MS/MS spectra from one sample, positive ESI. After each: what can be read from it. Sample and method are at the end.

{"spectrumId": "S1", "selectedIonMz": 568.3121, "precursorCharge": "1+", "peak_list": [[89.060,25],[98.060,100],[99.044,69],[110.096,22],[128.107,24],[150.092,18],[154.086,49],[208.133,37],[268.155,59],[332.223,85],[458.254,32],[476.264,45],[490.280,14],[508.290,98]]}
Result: Peaks explained: 508.290 C27H42NO8+, 98.060 C5H8NO+. Ion formula C29H46NO10+; adduct and structure open. Eluted at 6.7 min.

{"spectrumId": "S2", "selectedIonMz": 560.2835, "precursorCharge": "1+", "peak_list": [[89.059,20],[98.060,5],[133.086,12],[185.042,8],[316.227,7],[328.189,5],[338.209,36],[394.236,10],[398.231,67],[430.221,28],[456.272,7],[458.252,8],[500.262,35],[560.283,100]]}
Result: Fragment formulas: 500.262 C26H39NNaO7+, 430.221 C22H33NNaO6+, 398.231 C22H33NNaO4+, 394.236 C23H33NNaO3+, 338.209 C20H29NNaO2+, 89.059 C4H9O2+. Ion C28H43NNaO9+, likely [M+Na]+ of C28H43NO9; structure open. Eluted at 6.7 min.
Possible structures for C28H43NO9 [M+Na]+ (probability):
- CC(=O)OC(C)C=CC(=O)NC1CC(C)C(CC=C(C)C=CC2CC(O)(CO)CC(CC(=O)O)O2)OC1C (in silico): 0.12
- CC(=O)OC(C)C=CC(=O)NC1CC(C)C(CC=C(C)C=CC2CC(C)(O)CC(O)(CC(=O)O)O2)OC1C: 0.09
- COC(=O)CC1CC(O)C(O)C(C=CC(C)=CCC2OC(C)C(NC(=O)C=CC(C)OC(C)=O)CC2C)O1: 0.03
- not listed: 0.76

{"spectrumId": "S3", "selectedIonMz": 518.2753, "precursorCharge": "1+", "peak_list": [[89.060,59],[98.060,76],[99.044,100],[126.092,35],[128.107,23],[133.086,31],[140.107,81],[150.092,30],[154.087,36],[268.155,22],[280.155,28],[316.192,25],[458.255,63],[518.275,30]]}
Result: Fragment formulas: 458.255 C26H36NO6+, 140.107 C8H14NO+, 99.044 C5H7O2+, 98.060 C5H8NO+. Ion formula C28H40NO8+; adduct and structure open. Eluted at 6.7 min.

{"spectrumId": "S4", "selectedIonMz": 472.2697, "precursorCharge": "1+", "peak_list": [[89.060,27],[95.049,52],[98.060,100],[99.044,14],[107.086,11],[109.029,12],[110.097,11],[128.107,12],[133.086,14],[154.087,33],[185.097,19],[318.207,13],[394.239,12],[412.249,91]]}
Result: Fragments: 412.249 C25H34NO4+, 98.060 C5H8NO+. Ion formula C27H38NO6+; adduct and structure open. Eluted at 6.8 min.
Possible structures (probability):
- CC(=O)OC(C)C=CC(=O)NC1CC(C)C(CC=C(C)C=CC2OC(C)(O)CC3(CO3)C2O)OC1C as [M+H-2H2O]+: 0.09
- C=C1CC2(CO2)C(O)C(C=CC(C)=CCC2OC(C)C(NC(=O)C=CC(C)OC(C)=O)CC2C)O1 as [M+H-H2O]+: 0.08
- not listed: 0.83

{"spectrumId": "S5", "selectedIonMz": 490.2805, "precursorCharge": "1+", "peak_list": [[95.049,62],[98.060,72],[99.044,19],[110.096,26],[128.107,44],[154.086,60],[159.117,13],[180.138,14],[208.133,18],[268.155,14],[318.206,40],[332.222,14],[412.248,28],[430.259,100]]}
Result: Fragment formulas: 430.259 C25H36NO5+, 98.060 C5H8NO+. Ion formula C27H40NO7+; adduct and structure open. Eluted at 6.8 min.

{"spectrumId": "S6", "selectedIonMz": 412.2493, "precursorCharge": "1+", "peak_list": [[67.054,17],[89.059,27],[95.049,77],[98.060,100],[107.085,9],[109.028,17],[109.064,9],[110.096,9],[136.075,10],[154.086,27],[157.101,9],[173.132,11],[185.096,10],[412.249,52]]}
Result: Main product ions: 154.086 C8H12NO2+, 109.028 C6H5O2+, 98.060 C5H8NO+, 95.049 C6H7O+. Ion formula C25H34NO4+; adduct and structure open. Possibly formed in the source. Eluted at 6.8 min.

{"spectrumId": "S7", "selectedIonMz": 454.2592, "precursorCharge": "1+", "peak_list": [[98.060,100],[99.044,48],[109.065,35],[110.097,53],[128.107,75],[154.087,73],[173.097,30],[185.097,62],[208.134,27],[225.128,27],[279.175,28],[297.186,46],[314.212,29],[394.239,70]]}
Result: Peaks explained: 394.239 C25H32NO3+, 154.087 C8H12NO2+, 128.107 C7H14NO+, 98.060 C5H8NO+. Ion formula C27H36NO5+; adduct and structure open. Eluted at 6.8 min.

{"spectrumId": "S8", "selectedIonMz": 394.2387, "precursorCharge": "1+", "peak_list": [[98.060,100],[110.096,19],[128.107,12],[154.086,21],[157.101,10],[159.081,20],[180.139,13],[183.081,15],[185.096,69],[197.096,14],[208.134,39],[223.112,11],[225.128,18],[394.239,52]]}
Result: Ion formula C25H32NO3+; adduct and structure open. This ion alone may not settle the call. Eluted at 6.8 min.

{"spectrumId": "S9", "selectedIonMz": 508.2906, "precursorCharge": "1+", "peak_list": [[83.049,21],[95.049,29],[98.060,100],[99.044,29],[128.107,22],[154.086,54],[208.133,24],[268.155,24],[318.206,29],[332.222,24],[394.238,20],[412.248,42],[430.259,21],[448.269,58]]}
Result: Main product ions: 448.269 C25H38NO6+, 154.086 C8H12NO2+, 98.060 C5H8NO+. Level 3: C27H41NO8 | [M+H]+ | CC(C=CC1OC(C)(O)CC2(CO2)C1O)=CCC1OC(C)C(NC(=O)C=CC(C)OC(C)=O)CC1C or isomer. Class: Fatty Acyls. Eluted at 6.8 min.

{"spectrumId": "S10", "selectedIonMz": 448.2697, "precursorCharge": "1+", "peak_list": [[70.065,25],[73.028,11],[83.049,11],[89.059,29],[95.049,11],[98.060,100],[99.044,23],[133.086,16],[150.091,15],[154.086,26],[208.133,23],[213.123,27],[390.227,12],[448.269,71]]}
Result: Main product ions: 154.086 C8H12NO2+, 98.060 C5H8NO+, 70.065 C4H8N+. Best ion formula, uncertain: C25H38NO6+. Possibly formed in the source. Co-elutes with S9, which gives this ion as a fragment: possibly formed in the source. Eluted at 6.8 min.

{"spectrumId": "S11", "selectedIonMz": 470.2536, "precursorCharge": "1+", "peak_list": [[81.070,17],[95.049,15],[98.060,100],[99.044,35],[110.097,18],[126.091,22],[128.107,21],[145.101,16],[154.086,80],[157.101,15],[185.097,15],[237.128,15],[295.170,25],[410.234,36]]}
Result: Peaks explained: 410.234 C25H32NO4+, 154.086 C8H12NO2+, 98.060 C5H8NO+. Level 3: related to the [M+H-2H2O]+ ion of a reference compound, CC(=O)OC(C)C=CC(=O)NC1CC(C)C(CC=C(C)C=CC2OC(C)(O)CC3(CO3)C2O)OC1C, with -H2 (-2.0157 Da). Ion formula C27H36NO6+. The scaffold is a hypothesis. Eluted at 6.8 min.

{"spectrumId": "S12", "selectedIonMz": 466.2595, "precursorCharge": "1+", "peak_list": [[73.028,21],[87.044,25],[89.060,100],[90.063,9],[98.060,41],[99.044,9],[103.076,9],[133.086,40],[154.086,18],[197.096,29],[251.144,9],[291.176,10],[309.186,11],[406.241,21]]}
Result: Ion formula C28H36NO5+; adduct and structure open. This ion alone may not settle the call. Eluted at 6.8 min.

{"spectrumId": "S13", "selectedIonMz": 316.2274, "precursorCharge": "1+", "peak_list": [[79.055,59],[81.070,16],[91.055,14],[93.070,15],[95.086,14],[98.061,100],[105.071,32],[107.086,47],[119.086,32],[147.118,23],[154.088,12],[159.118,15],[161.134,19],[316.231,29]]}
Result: Fragments: 107.086 C8H11+, 105.071 C8H9+, 98.061 C5H8NO+, 79.055 C6H7+. Ion formula C20H30NO2+; adduct and structure open. Possibly formed in the source. Eluted at 6.9 min.

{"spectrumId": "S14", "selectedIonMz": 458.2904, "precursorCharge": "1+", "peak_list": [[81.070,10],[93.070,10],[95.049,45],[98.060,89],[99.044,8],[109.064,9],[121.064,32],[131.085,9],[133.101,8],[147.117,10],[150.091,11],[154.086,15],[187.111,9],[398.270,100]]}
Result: Peaks explained: 398.270 C25H36NO3+, 121.064 C8H9O+, 98.060 C5H8NO+, 95.049 C6H7O+. Ion formula C27H40NO5+; adduct and structure open. Eluted at 6.9 min.

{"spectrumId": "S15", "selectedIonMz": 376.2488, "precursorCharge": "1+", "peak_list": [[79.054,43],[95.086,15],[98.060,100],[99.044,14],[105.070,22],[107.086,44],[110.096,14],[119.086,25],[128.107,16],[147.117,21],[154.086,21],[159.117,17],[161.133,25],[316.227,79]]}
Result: Main product ions: 316.227 C20H30NO2+, 161.133 C12H17+, 119.086 C9H11+, 107.086 C8H11+, 98.060 C5H8NO+, 79.054 C6H7+. Ion formula C22H34NO4+; adduct and structure open. Eluted at 6.9 min.

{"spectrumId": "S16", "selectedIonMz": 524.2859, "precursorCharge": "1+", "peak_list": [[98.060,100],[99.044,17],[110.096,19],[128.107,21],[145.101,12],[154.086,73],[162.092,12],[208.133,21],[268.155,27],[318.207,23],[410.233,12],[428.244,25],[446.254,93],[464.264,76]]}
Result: Fragments: 464.264 C25H38NO7+, 446.254 C25H36NO6+, 154.086 C8H12NO2+, 98.060 C5H8NO+. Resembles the [M+H-H2O]+ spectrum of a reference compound (CC(=O)OC(C)C=CC(=O)NC1CC(C)C(CC=C(C)C=CC2OC(C)(O)CC3(CO3)C2O)OC1C, m/z 490.2799); the precursor differs by +H2O2. That gives C27H42NO9+. Treat the relationship as a lead only. Eluted at 6.9 min.

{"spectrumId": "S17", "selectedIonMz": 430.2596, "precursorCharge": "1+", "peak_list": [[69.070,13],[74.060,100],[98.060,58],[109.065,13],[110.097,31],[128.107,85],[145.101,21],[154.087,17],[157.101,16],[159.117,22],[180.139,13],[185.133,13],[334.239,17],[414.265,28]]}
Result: Best ion formula, uncertain: C25H36NO5+. Eluted at 7.0 min.

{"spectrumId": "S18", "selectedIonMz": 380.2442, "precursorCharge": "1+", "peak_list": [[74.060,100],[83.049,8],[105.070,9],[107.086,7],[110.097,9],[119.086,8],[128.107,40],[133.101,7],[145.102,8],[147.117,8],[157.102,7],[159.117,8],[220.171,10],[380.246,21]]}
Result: Fragment formulas: 220.171 C14H22NO+, 128.107 C7H14NO+, 105.070 C8H9+, 74.060 C3H8NO+. Ion formula C21H34NO5+; adduct and structure open. Eluted at 7.0 min.

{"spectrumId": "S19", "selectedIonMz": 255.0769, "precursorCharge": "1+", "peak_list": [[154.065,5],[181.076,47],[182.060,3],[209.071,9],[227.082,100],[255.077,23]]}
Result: Main product ions: 227.082 C13H11N2O2+, 209.071 C13H9N2O+, 181.076 C12H9N2+. Ion C14H11N2O3+, likely [M+H]+ of C14H10N2O3; structure open. Eluted at 7.0 min.
Possible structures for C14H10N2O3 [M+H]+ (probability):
- 9H-Pyrido(3,4-b)indole-3-carboxylic acid, 1-acetyl-, CC(=O)c1nc(C(=O)O)cc2c1[nH]c1ccccc12: 0.15
- O=C(O)c1cc2c([nH]c3ccccc32)c(C=CO)n1 (in silico): 0.05
- 5-methyl-4-oxo-1H-1,10-phenanthroline-2-carboxylic acid, Cc1cc2cccnc2c2[nH]c(C(=O)O)cc(=O)c12: 0.03
- not listed: 0.77

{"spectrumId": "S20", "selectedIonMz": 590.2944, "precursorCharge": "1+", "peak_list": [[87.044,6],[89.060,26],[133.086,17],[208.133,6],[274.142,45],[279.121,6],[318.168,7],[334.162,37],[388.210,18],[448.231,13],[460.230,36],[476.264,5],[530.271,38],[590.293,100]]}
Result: Fragment formulas: 530.271 C27H41NNaO8+, 460.230 C23H35NNaO7+, 388.210 C20H31NNaO5+, 334.162 C16H25NNaO5+, 274.142 C14H21NNaO3+, 89.060 C4H9O2+. Ion C29H45NNaO10+, likely [M+Na]+ of C29H45NO10; structure open. Eluted at 7.0 min.

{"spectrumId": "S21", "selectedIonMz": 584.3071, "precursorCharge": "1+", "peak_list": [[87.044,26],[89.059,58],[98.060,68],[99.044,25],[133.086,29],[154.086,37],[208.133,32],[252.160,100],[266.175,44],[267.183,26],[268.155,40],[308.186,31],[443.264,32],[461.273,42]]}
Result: Peaks explained: 252.160 C14H22NO3+, 98.060 C5H8NO+. Ion formula C29H46NO11+; adduct and structure open. Eluted at 7.0 min.

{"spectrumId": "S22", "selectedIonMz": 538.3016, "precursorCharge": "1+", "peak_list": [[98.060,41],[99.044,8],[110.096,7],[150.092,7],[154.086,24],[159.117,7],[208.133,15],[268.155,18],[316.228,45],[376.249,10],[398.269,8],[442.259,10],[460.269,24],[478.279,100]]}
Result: Fragment formulas: 478.279 C26H40NO7+, 316.228 C20H30NO2+. Ion formula C28H44NO9+; adduct and structure open. Eluted at 7.1 min.

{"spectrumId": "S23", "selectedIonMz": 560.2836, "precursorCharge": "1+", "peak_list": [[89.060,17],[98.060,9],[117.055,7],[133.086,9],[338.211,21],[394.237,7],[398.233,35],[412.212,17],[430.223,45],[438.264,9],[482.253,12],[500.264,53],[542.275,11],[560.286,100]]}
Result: Peaks explained: 430.223 C24H32NO6+, 398.233 C24H32NO4+, 89.060 C4H9O2+. Ion C28H43NNaO9+, likely [M+Na]+ of C28H43NO9; structure open. Eluted at 7.1 min.
Possible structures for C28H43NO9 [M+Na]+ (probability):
- CC(=O)OC(C)C=CC(=O)NC1CC(C)C(CC=C(C)C=CC2CC(O)(CO)CC(CC(=O)O)O2)OC1C (in silico): 0.12
- CC(=O)OC(C)C=CC(=O)NC1CC(C)C(CC=C(C)C=CC2CC(C)(O)CC(O)(CC(=O)O)O2)OC1C: 0.09
- COC(=O)CC1CC(O)C(O)C(C=CC(C)=CCC2OC(C)C(NC(=O)C=CC(C)OC(C)=O)CC2C)O1: 0.03
- not listed: 0.76

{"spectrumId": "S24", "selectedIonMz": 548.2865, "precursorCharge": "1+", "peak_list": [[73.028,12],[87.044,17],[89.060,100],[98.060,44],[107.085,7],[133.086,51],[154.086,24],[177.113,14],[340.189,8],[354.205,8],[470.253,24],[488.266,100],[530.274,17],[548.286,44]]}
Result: Peaks explained: 488.266 C27H38NO7+, 154.086 C8H12NO2+, 98.060 C5H8NO+, 89.060 C4H9O2+. Ion formula C27H43NNaO9+; adduct and structure open. Eluted at 7.1 min.

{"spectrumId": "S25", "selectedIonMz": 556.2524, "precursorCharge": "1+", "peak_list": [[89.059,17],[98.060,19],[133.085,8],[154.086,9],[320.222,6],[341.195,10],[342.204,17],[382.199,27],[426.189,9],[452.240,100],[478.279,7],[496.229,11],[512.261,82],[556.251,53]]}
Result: Peaks explained: 512.261 C27H39NNaO7+, 452.240 C25H35NNaO5+, 382.199 C21H29NNaO4+, 98.060 C5H8NO+. Ion C28H39NNaO9+, likely [M+Na]+ of C28H39NO9; structure open. Eluted at 7.1 min.

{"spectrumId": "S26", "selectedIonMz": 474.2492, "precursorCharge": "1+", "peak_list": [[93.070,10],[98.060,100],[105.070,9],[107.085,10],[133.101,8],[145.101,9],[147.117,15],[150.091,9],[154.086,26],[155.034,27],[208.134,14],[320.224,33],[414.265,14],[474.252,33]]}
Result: Fragment formulas: 320.224 C19H30NO3+, 208.134 C12H18NO2+, 155.034 C7H7O4+, 154.086 C8H12NO2+, 147.117 C11H15+, 98.060 C5H8NO+. Best ion formula, uncertain: C26H36NO7+. Possibly formed in the source. Eluted at 7.1 min.

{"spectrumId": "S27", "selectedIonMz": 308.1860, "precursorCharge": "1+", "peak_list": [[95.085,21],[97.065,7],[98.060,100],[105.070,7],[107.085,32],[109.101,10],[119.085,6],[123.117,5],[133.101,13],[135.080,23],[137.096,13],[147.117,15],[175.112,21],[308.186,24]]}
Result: Fragment formulas: 107.085 C8H11+, 98.060 C5H8NO+. Ion formula C17H26NO4+; adduct and structure open. Eluted at 7.1 min.

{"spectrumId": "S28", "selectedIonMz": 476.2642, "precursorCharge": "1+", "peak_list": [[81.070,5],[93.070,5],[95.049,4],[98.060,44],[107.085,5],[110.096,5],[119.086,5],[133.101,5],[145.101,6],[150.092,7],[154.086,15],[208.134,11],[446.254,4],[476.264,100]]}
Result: Fragments: 154.086 C8H12NO2+, 98.060 C5H8NO+. Ion formula C26H38NO7+; adduct and structure open. Eluted at 7.1 min.

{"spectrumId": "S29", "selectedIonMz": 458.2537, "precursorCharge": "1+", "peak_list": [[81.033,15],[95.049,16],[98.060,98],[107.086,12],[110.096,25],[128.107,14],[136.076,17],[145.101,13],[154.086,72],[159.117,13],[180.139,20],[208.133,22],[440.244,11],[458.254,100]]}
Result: Peaks explained: 154.086 C8H12NO2+, 110.096 C7H12N+, 98.060 C5H8NO+. Ion formula C26H36NO6+; adduct and structure open. Eluted at 7.2 min.

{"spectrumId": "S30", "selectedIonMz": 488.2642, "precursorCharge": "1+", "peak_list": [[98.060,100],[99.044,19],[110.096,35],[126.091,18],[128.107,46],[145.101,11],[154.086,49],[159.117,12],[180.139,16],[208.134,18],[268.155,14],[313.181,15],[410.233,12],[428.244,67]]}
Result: Fragment formulas: 428.244 C25H34NO5+, 154.086 C8H12NO2+, 128.107 C7H14NO+, 110.096 C7H12N+, 99.044 C5H7O2+, 98.060 C5H8NO+. Ion formula C27H38NO7+; adduct and structure open. Eluted at 7.2 min.

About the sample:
Sample origin: Burkholderia
Acquired on: Orbitrap ID-X
Sample: extract: XAD resin; method: Orbitrap ID-X LC-MS/MS
Title: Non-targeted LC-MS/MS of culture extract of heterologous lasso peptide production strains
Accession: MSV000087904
